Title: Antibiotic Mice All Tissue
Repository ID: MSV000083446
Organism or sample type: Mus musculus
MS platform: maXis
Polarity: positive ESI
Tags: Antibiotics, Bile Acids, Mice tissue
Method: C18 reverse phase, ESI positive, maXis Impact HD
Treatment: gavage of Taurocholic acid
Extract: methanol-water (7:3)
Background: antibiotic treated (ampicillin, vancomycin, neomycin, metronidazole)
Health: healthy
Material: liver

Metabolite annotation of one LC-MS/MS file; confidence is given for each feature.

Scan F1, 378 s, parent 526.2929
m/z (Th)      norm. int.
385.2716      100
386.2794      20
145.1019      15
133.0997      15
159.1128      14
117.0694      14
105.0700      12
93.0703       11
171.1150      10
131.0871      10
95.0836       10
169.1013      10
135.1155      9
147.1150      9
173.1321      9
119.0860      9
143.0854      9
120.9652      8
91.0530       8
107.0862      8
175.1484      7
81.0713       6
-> Lipid: LPE 22:6 (C27H44NO7P, [M+H]+). The chain is known only by its carbons and double bonds.
Fragment ions: 386.2794: C21H41NO3P+; 385.2716: C25H37O3+; 175.1484: C13H19+; 173.1321: C13H17+; 169.1013: C13H13+; 143.0854: C11H11+; 135.1155: C10H15+; 119.0860: C9H11+; 117.0694: C9H9+; 107.0862: C8H11+; 105.0700: C8H9+; 93.0703: C7H9+; 91.0530: C7H7+

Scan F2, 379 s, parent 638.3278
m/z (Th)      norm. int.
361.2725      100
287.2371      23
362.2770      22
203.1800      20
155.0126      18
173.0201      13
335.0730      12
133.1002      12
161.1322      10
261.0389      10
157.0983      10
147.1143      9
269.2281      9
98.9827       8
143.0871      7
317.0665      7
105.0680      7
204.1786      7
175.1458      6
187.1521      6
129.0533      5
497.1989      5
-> Composition C29H53NO12P+; not identified further. Class: Glycerophospholipids. Confidence 0.96.
Fragment ions: 361.2725: C23H37O3+; 335.0730: C9H20O11P+; 287.2371: C20H31O+; 261.0389: C13H9O6+; 173.0201: C3H10O6P+; 161.1322: C12H17+; 133.1002: C10H13+; 129.0533: C6H9O3+

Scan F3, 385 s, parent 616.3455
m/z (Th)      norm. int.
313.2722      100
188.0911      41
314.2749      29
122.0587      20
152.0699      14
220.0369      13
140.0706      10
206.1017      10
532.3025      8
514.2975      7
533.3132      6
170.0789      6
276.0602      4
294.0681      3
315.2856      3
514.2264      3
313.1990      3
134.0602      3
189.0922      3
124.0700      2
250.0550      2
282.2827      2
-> Likely formula C27H54NO12P ([M+H]+, ion C27H55NO12P+). Class: Glycerophospholipids. Confidence 0.91.
Chance of each structure for C27H54NO12P [M+H]+: CCCCCCCCCCCCCCCC(=O)OCC(O)COP(=O)(O)OCCNCC1(O)OCC(O)C(O)C1O: 23%; CCCCCCCCCCCCCCCC(=O)OC(CO)COP(=O)(O)OCCNCC1(O)OCC(O)C(O)C1O: 9%; none of these: 68%
Fragment ions: 532.3025: C26H47NO8P+ loss of CH8O4; 313.2722: C19H37O3+; 220.0369: C7H11NO5P+; 206.1017: C8H16NO5+; 188.0911: C8H14NO4+; 152.0699: C8H10NO2+; 140.0706: C7H10NO2+; 122.0587: C7H8NO+
